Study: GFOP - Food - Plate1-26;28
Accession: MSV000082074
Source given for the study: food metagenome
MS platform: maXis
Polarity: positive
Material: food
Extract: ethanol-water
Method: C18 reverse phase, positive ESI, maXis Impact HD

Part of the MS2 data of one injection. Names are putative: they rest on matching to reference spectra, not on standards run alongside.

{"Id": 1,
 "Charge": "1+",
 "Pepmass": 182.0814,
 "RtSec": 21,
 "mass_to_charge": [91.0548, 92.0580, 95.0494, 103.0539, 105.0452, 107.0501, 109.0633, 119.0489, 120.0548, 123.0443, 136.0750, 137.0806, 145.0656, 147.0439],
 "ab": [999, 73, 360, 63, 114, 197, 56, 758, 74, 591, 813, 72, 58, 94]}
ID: [M+H]+ of Tyrosine (C9H11NO3); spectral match. NC(Cc1ccc(O)cc1)C(=O)O.
Annotated peaks: 91.0548 C7H7+ benzyl/tropylium; 95.0494 C6H7O+ from *c1ccc(O)cc1; 103.0539 C8H7+ (loss of CH5NO3); 107.0501 C7H7O+ hydroxybenzyl; 119.0489 C8H7O+ (loss of CH5NO2); 123.0443 C7H7O2+ (loss of C2H5NO); 136.0750 C8H10NO+ tyrosine immonium; 147.0439 C9H7O2+ (loss of H2O + NH3)

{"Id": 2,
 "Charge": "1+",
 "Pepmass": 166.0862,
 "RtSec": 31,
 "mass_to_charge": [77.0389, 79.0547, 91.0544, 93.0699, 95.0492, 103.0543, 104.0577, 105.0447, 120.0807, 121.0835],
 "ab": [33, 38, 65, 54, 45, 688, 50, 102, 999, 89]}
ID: [M+H]+ of Phenylalanine (C9H11NO2); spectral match. NC(Cc1ccccc1)C(=O)O. (Organic acids and derivatives > Carboxylic acids and derivatives).
Annotated peaks: 79.0547 C6H7+ from *c1ccccc1; 91.0544 C7H7+ benzyl/tropylium; 93.0699 C7H9+ from *Cc1ccccc1; 95.0492 C6H7O+ (loss of C3H5NO); 103.0543 C8H7+ (loss of CH5NO2); 120.0807 C8H10N+ phenylalanine immonium

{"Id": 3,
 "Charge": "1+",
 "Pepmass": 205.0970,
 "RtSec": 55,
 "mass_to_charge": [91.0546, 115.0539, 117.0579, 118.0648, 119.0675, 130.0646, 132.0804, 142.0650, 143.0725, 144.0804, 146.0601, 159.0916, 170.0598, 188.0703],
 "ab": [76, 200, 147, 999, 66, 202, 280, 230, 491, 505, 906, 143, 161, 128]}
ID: C11H12N2O2, seen as [M+H]+. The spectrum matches Tryptophan, NC(Cc1c[nH]c2ccccc12)C(=O)O (MSI level 2). Class: Indoles and derivatives.
Annotated peaks: 91.0546 C7H7+ (loss of C4H6N2O2); 115.0539 C9H7+ (loss of C2H6N2O2); 117.0579 C8H7N+•; 118.0648 C8H8N+ from *c1c[nH]c2ccccc12; 130.0646 C9H8N+ indolylmethyl (quinolinium); 132.0804 C9H10N+ from *Cc1c[nH]c2ccccc12; 142.0650 C10H8N+ (loss of CH5NO2); 143.0725 C10H9N+•; 144.0804 C10H10N+ (loss of CH3NO2); 146.0601 C9H8NO+ (loss of C2H5NO); 159.0916 C10H11N2+ tryptophan immonium; 170.0598 C11H8NO+ (loss of H2O + NH3); 188.0703 C11H10NO2+ (loss of NH3)

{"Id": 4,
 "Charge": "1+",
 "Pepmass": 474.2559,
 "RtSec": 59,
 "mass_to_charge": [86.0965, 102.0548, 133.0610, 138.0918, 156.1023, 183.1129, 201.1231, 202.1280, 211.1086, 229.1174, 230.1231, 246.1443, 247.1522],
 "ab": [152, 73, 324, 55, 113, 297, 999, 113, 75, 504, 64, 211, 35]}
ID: Composition C20H36N5O8+; not identified further. Confidence 1.00.
Annotated peaks: 86.0965 C5H12N+; 102.0548 C4H8NO2+; 133.0610 C4H9N2O3+; 138.0918 C8H12NO+; 156.1023 C8H14NO2+; 183.1129 C9H15N2O2+; 201.1231 C9H17N2O3+; 211.1086 C10H15N2O3+; 229.1174 C10H17N2O4+; 246.1443 C10H20N3O4+

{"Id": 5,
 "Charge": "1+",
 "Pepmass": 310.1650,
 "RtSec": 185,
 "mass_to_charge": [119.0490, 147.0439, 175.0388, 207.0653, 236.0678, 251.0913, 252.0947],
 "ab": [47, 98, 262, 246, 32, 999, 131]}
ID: Putatively Sinapine (C16H24NO5, [M]+): COc1cc(C=CC(=O)OCC[N+](C)(C)C)cc(OC)c1O. Class: Phenylpropanoids and polyketides > Cinnamic acids and derivatives.
Annotated peaks: 119.0490 C8H7O+ (loss of C8H17NO4); 147.0439 C9H7O2+ coumaroyl acylium; 207.0653 C11H11O4+ from *C(=O)C=Cc1cc(OC)c(O)c(OC)c1; 251.0913 C13H15O5+ from *CCOC(=O)C=Cc1cc(OC)c(O)c(OC)c1

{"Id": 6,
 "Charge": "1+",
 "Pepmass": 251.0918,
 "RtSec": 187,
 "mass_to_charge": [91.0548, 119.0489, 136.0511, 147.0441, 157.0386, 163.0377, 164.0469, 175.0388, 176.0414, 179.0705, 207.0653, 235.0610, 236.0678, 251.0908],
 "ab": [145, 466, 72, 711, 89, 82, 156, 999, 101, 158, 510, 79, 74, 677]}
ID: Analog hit: Sinapic acid | COc1cc(C=CC(=O)O)cc(OC)c1O | [M+H]+ | delta +26.0157 | +C2H2. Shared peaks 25, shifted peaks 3. That gives C13H14O5 ([M+H]+). Probably C2H2 more (two carbons and a double bond); the site is not known. The scaffold is a hypothesis. Co-elutes with 5, which gives this ion as a fragment: possibly formed in the source.
Annotated peaks: 119.0489 C8H7O+ (loss of C5H8O4); 147.0441 C9H7O2+ (loss of C4H8O3); 164.0469 C9H8O3+•; 175.0388 C10H7O3+ (loss of C3H8O2); 179.0705 C10H11O3+ (loss of C3H4O2); 207.0653 C11H11O4+ (loss of C2H4O); 251.0908 C13H15O5+ (precursor)

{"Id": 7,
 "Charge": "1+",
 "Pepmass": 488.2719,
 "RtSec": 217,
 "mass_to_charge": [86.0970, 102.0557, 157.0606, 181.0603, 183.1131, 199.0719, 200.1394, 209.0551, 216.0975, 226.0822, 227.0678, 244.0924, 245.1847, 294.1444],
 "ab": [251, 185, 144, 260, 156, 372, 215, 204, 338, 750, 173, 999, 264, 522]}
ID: Ion C21H38N5O8+, likely [M+H]+ of C21H37N5O8; structure open. Class: Polypeptides. Confidence 1.00.
Annotated peaks: 86.0970 C5H12N+; 102.0557 C4H8NO2+; 157.0606 C6H9N2O3+; 181.0603 C8H9N2O3+; 183.1131 C9H15N2O2+; 199.0719 C8H11N2O4+; 200.1394 C9H18N3O2+; 209.0551 C9H9N2O4+; 216.0975 C8H14N3O4+; 226.0822 C9H12N3O4+; 244.0924 C9H14N3O5+; 294.1444 C14H20N3O4+ (loss of C7H18N2O4)
Ranked candidates for C21H37N5O8 [M+H]+: CC(C)CC(NC(=O)C(CC(C)C)NC(=O)C(CC(N)=O)NC(=O)C(N)CCC(=O)O)C(=O)O (in silico) (0.06); CCC(C)C(NC(=O)C(CC(N)=O)NC(=O)C(N)CCC(=O)O)C(=O)NC(CC(C)C)C(=O)O (in silico) (0.05); CCC(C)C(NC(=O)C(CC(C)C)NC(=O)C(CC(N)=O)NC(=O)C(N)CCC(=O)O)C(=O)O (in silico) (0.03); not listed (0.86)

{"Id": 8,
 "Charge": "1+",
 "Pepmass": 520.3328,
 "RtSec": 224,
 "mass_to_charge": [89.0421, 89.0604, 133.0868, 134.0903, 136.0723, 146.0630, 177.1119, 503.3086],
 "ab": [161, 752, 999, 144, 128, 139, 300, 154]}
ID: [M+NH4]+ of C22H46O12: undecaethylene glycol, OCCOCCOCCOCCOCCOCCOCCOCCOCCOCCOCCO. Class: Organooxygen compounds. Confidence 0.93.
Annotated peaks: 89.0604 C4H9O2+ from *CCOCCO; 133.0868 C6H13O3+ from *CCOCCOCCO; 177.1119 C8H17O4+ from *CCOCCOCCOCCO; 503.3086 C22H47O12+ (loss of NH3)
Ranked candidates for C22H46O12 [M+NH4]+: undecaethylene glycol, OCCOCCOCCOCCOCCOCCOCCOCCOCCOCCOCCO (0.93); not listed (0.07)

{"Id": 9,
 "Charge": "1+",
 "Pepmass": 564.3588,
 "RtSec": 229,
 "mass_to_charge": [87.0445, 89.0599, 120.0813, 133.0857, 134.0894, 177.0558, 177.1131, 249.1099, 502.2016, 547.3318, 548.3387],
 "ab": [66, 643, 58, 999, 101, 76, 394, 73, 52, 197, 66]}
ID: [M+NH4]+ of C24H50O13: dodecaethylene glycol, OCCOCCOCCOCCOCCOCCOCCOCCOCCOCCOCCOCCO. Class: Organooxygen compounds. Confidence 0.94.
Annotated peaks: 87.0445 C4H7O2+; 89.0599 C4H9O2+ from *CCOCCO; 133.0857 C6H13O3+ from *CCOCCOCCO; 177.1131 C8H17O4+ from *CCOCCOCCOCCO; 547.3318 C24H51O13+ (loss of NH3)
Ranked candidates for C24H50O13 [M+NH4]+: dodecaethylene glycol, OCCOCCOCCOCCOCCOCCOCCOCCOCCOCCOCCOCCO (0.94); not listed (0.06)

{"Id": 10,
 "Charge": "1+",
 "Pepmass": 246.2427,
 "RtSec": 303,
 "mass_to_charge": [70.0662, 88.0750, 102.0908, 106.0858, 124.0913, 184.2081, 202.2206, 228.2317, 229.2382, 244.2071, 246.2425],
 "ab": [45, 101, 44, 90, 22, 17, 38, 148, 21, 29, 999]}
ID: Composition C14H32NO2+; not identified further. Confidence 1.00.
Annotated peaks: 228.2317 C14H30NO+ (loss of H2O); 246.2425 C14H32NO2+ (precursor)

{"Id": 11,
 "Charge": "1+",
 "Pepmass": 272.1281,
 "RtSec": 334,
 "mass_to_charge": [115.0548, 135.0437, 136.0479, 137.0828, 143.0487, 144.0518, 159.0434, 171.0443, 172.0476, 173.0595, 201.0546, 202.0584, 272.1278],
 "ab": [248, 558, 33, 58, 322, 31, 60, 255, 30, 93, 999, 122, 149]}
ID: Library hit: Piperyline; C16H17NO3; [M+H]+; C1Oc2ccc(C=CC=CC(=O)N3CCCC3)cc2O1. No standard was run, so an isomer is possible. Belongs to Organoheterocyclic compounds > Benzodioxoles.
Annotated peaks: 115.0548 C9H7+ (loss of C7H11NO3); 135.0437 C8H7O2+ (loss of C8H11NO); 143.0487 C10H7O+ (loss of C6H11NO2); 159.0434 C10H7O2+ (loss of C6H11NO); 171.0443 C11H7O2+ (loss of C5H11NO); 173.0595 C11H9O2+ from *C=CC=Cc1ccc2c(c1)OCO2; 201.0546 C12H9O3+ from *C(=O)C=CC=Cc1ccc2c(c1)OCO2; 272.1278 C16H18NO3+ (precursor)

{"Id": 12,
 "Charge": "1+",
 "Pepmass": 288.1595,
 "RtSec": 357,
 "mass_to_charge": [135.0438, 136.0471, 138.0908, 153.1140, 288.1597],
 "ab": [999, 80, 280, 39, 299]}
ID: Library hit: Piperanine; C17H21NO3; [M+H]+; C(=O)(C=CCCc1ccc2c(c1)OCO2)N1CCCCC1.
Annotated peaks: 135.0438 C8H7O2+ methylenedioxybenzyl or methoxybenzoyl; 138.0908 C8H12NO+ from *C=CC(=O)N1CCCCC1; 288.1597 C17H22NO3+ (precursor)

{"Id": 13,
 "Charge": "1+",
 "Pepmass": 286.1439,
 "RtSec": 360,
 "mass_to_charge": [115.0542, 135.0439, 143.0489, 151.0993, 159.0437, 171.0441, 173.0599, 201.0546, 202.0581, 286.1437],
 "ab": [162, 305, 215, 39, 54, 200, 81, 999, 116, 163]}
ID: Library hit: Piperine; C17H19NO3; [M+H]+; O=C(C=CC=Cc1ccc2c(c1)OCO2)N1CCCCC1.
Annotated peaks: 115.0542 C9H7+ (loss of C8H13NO3); 135.0439 C8H7O2+ (loss of C9H13NO); 143.0489 C10H7O+ (loss of C7H13NO2); 159.0437 C10H7O2+ (loss of C7H13NO); 171.0441 C11H7O2+ (loss of C6H13NO); 173.0599 C11H9O2+ from *C=CC=Cc1ccc2c(c1)OCO2; 201.0546 C12H9O3+ from *C(=O)C=CC=Cc1ccc2c(c1)OCO2; 286.1437 C17H20NO3+ (precursor)

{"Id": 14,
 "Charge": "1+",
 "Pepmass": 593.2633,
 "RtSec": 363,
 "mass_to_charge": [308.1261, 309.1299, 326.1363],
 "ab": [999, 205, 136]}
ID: Composition C34H38N2NaO6+; not identified further. Confidence 0.96.
Annotated peaks: 308.1261 C17H19NNaO3+; 326.1363 C17H21NNaO4+

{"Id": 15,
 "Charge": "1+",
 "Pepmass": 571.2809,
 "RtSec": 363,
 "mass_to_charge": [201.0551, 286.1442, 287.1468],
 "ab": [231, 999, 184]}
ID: Composition C34H39N2O6+; not identified further. Class: Benzodioxoles. Confidence 1.00.
Annotated peaks: 201.0551 C12H9O3+; 286.1442 C17H20NO3+

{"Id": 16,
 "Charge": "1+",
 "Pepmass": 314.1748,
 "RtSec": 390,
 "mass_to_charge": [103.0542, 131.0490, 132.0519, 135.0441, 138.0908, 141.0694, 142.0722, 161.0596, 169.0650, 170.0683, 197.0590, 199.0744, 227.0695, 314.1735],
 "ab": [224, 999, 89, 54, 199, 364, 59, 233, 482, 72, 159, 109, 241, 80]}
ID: Composition C19H24NO3+; not identified further. Class: Benzodioxoles. Confidence 1.00.
Annotated peaks: 103.0542 C8H7+; 131.0490 C9H7O+ (loss of C10H17NO2); 135.0441 C8H7O2+ (loss of C11H17NO); 138.0908 C8H12NO+ (loss of C11H12O2); 141.0694 C11H9+ (loss of C8H15NO3); 161.0596 C10H9O2+ (loss of C9H15NO); 169.0650 C12H9O+ (loss of C7H15NO2); 197.0590 C13H9O2+ (loss of C6H15NO); 199.0744 C13H11O2+ (loss of C6H13NO); 227.0695 C14H11O3+ (loss of C5H13N); 314.1735 C19H24NO3+ (precursor)

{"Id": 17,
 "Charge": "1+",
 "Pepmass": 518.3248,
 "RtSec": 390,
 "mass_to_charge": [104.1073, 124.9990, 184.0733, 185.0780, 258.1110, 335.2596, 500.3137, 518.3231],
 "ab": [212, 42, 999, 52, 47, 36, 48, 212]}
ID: LPC 18:3, C26H48NO7P, [M+H]+; lysophosphatidylcholine by its class-specific fragments.
Annotated peaks: 104.1073 C5H14NO+; 124.9990 C2H6O4P+; 184.0733 C5H15NO4P+; 258.1110 C8H21NO6P+; 500.3137 C26H47NO6P+ (loss of H2O); 518.3231 C26H49NO7P+ (precursor)

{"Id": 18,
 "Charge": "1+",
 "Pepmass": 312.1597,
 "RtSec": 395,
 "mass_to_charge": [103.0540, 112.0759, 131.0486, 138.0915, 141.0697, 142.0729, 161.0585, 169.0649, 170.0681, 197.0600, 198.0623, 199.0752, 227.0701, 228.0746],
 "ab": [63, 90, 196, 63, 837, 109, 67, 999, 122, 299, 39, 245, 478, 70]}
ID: Composition C19H22NO3+; not identified further. Class: Benzodioxoles. Confidence 1.00.
Annotated peaks: 103.0540 C8H7+; 112.0759 C6H10NO+; 131.0486 C9H7O+ (loss of C10H15NO2); 138.0915 C8H12NO+ (loss of C11H10O2); 141.0697 C11H9+ (loss of C8H13NO3); 169.0649 C12H9O+ (loss of C7H13NO2); 197.0600 C13H9O2+ (loss of C6H13NO); 199.0752 C13H11O2+ (loss of C6H11NO); 227.0701 C14H11O3+ (loss of C5H11N)

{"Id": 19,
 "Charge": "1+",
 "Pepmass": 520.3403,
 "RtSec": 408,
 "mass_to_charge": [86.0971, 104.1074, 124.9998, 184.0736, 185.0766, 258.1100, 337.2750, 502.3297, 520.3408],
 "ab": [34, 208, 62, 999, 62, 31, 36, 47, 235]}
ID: LPC 18:2, C26H50NO7P, [M+H]+; lysophosphatidylcholine by its class-specific fragments. The chain is known only by its carbons and double bonds.
Annotated peaks: 104.1074 C5H14NO+; 124.9998 C2H6O4P+; 184.0736 C5H15NO4P+; 502.3297 C26H49NO6P+ (loss of H2O); 520.3408 C26H51NO7P+ (precursor)

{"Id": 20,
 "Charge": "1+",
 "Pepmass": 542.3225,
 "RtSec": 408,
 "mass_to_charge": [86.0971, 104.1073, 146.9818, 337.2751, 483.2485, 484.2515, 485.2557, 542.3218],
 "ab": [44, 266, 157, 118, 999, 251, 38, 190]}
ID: Ion C26H50NNaO7P+, likely [M+Na]+ of C26H50NO7P; structure open. Class: Glycerophospholipids. Confidence 0.99.
Annotated peaks: 86.0971 C5H12N+; 104.1073 C5H14NO+; 146.9818 C2H5NaO4P+; 337.2751 C21H37O3+; 483.2485 C23H41NaO7P+ (loss of C3H9N); 542.3218 C26H50NNaO7P+ (precursor)

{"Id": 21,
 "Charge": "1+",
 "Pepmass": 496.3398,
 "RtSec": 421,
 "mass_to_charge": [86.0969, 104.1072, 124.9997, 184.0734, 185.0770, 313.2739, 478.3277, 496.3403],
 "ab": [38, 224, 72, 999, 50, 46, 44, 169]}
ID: [M+H]+ of LPC 16:0, C24H50NO7P (rule-based lipid annotation). Branching and the place of the chain on the backbone are not determined.
Annotated peaks: 104.1072 C5H14NO+; 124.9997 C2H6O4P+; 184.0734 C5H15NO4P+; 313.2739 C19H37O3+ (loss of C5H14NO4P); 478.3277 C24H49NO6P+ (loss of H2O); 496.3403 C24H51NO7P+ (precursor)

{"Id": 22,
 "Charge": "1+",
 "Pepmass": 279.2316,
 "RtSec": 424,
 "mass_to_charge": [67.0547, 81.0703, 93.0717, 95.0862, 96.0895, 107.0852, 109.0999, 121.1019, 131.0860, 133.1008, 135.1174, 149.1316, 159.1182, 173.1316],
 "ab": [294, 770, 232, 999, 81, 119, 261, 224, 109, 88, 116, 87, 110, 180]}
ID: Composition C18H31O2+; not identified further. Confidence 1.00.
Annotated peaks: 67.0547 C5H7+; 81.0703 C6H9+ (loss of C12H22O2); 95.0862 C7H11+ (loss of C11H20O2); 107.0852 C8H11+ (loss of C10H20O2); 121.1019 C9H13+ (loss of C9H18O2); 131.0860 C10H11+ (loss of C8H20O2); 133.1008 C10H13+ (loss of C8H18O2); 135.1174 C10H15+ (loss of C8H16O2); 149.1316 C11H17+ (loss of C7H14O2)

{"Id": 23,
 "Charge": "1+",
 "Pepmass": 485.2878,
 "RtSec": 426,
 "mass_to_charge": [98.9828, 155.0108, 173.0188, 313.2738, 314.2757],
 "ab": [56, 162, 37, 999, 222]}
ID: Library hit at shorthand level: LPG 16:0 | C22H45O9P | [M+H]+. The spectrum gives chain length, not branching or attachment site. Compound class: lysophosphatidylglycerol.
Annotated peaks: 155.0108 C3H8O5P+; 313.2738 C19H37O3+ (loss of C3H9O6P)

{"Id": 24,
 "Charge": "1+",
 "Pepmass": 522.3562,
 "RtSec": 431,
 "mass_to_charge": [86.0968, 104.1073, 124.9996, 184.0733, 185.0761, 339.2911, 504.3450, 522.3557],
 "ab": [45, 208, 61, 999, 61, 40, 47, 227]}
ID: [M+H]+ of LPC 18:1, C26H52NO7P (rule-based lipid annotation).
Annotated peaks: 86.0968 C5H12N+; 104.1073 C5H14NO+; 124.9996 C2H6O4P+; 184.0733 C5H15NO4P+; 504.3450 C26H51NO6P+ (loss of H2O); 522.3557 C26H53NO7P+ (precursor)

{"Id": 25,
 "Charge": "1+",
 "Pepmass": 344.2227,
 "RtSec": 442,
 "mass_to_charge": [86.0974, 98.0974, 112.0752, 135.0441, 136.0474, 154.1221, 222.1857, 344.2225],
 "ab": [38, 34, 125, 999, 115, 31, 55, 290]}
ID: C21H29NO3, seen as [M+H]+. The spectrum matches Piperolein B, C(=CCCCCCCC(=O)N1CCCCC1)c1ccc2c(c1)OCO2 (MSI level 2).
Annotated peaks: 86.0974 C5H12N+ from *N1CCCCC1; 98.0974 C6H12N+; 112.0752 C6H10NO+ from *C(=O)N1CCCCC1; 135.0441 C8H7O2+; 154.1221 C9H16NO+ from *CCCC(=O)N1CCCCC1; 222.1857 C14H24NO+ from *C=CCCCCCCC(=O)N1CCCCC1; 344.2225 C21H30NO3+ (precursor)

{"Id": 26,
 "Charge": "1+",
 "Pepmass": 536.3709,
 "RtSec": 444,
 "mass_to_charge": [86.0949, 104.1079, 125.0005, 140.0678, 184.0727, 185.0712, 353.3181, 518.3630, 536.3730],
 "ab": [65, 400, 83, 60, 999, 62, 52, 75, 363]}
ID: LPC 19:1, C27H54NO7P, [M+H]+; lysophosphatidylcholine by its class-specific fragments.
Annotated peaks: 104.1079 C5H14NO+; 125.0005 C2H6O4P+; 184.0727 C5H15NO4P+; 536.3730 C27H55NO7P+ (precursor)

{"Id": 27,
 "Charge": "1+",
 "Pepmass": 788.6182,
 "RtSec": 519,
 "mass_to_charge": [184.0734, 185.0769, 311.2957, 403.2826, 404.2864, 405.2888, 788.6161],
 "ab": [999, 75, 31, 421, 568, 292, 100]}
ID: [M+H]+ of PC 36:1, C44H86NO8P (rule-based lipid annotation). Sum composition; the individual chains are not resolved.
Annotated peaks: 184.0734 C5H15NO4P+; 403.2826 C25H39O4+; 405.2888 C24H39NO4+•; 788.6161 C44H87NO8P+ (precursor)

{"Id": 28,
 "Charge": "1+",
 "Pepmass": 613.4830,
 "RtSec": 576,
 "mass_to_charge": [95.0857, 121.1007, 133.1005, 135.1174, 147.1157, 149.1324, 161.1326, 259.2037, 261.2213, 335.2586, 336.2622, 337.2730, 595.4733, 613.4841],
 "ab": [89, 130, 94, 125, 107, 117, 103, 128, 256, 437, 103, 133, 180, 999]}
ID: Composition C39H65O5+; not identified further. Class: Glycerolipids. Confidence 1.00.
Annotated peaks: 95.0857 C7H11+; 121.1007 C9H13+; 133.1005 C10H13+; 135.1174 C10H15+; 149.1324 C11H17+; 161.1326 C12H17+; 261.2213 C18H29O+; 335.2586 C21H35O3+; 337.2730 C21H37O3+; 595.4733 C39H63O4+ (loss of H2O); 613.4841 C39H65O5+ (precursor)

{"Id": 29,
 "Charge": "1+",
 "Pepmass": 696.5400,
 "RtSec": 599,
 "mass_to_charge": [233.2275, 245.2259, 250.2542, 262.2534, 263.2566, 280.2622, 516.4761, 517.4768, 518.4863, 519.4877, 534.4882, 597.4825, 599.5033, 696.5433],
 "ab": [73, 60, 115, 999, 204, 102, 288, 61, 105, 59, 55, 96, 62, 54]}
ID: Ion C40H74NO8+, likely [M+H]+ of C40H73NO8; structure open. Confidence 0.96.
Annotated peaks: 245.2259 C18H29+; 262.2534 C18H32N+; 516.4761 C34H62NO2+ (loss of C6H12O6); 518.4863 C38H62+•; 534.4882 C34H64NO3+ (loss of C6H10O5); 599.5033 C39H67O4+ (loss of CH7NO4); 696.5433 C40H74NO8+ (precursor)

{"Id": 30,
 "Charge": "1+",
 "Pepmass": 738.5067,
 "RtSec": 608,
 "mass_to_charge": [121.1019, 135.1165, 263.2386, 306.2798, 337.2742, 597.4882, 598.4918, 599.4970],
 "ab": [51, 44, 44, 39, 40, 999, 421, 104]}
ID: Fragments are those of a phosphatidylethanolamine. Mass fits PE 36:5, C41H72NO8P, as [M+H]+.
Annotated peaks: 121.1019 C9H13+; 135.1165 C10H15+; 337.2742 C21H37O3+; 597.4882 C39H65O4+ (loss of C2H8NO4P)

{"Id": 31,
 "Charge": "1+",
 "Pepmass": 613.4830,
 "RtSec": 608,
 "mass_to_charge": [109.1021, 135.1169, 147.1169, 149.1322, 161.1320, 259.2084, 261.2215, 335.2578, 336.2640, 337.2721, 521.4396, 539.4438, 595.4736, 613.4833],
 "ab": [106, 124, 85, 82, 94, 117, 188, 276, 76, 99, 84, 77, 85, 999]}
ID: Ion C39H65O5+, likely [M+H]+ of C39H64O5; structure open. Class: Glycerolipids. Confidence 0.95.
Annotated peaks: 109.1021 C8H13+; 135.1169 C10H15+; 147.1169 C11H15+; 149.1322 C11H17+; 161.1320 C12H17+; 261.2215 C18H29O+; 335.2578 C21H35O3+; 539.4438 C36H59O3+ (loss of C3H6O2); 595.4736 C39H63O4+ (loss of H2O); 613.4833 C39H65O5+ (precursor)

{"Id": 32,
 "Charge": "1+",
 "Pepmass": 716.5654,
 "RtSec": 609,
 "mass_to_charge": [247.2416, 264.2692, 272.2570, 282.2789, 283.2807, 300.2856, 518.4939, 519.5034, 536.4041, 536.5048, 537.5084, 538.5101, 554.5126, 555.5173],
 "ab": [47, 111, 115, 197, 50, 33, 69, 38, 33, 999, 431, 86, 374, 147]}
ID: Ion C40H78NO9+, likely [M+H]+ of C40H77NO9; structure open. Confidence 0.99.
Annotated peaks: 247.2416 C18H31+; 264.2692 C18H34N+; 282.2789 C18H36NO+; 518.4939 C34H64NO2+ (loss of C6H14O7); 536.5048 C34H66NO3+ (loss of C6H12O6); 554.5126 C34H68NO4+ (loss of C6H10O5)

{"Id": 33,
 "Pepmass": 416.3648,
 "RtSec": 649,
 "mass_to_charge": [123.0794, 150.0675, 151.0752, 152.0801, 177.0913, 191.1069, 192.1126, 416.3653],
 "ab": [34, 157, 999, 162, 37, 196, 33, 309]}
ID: No annotation.
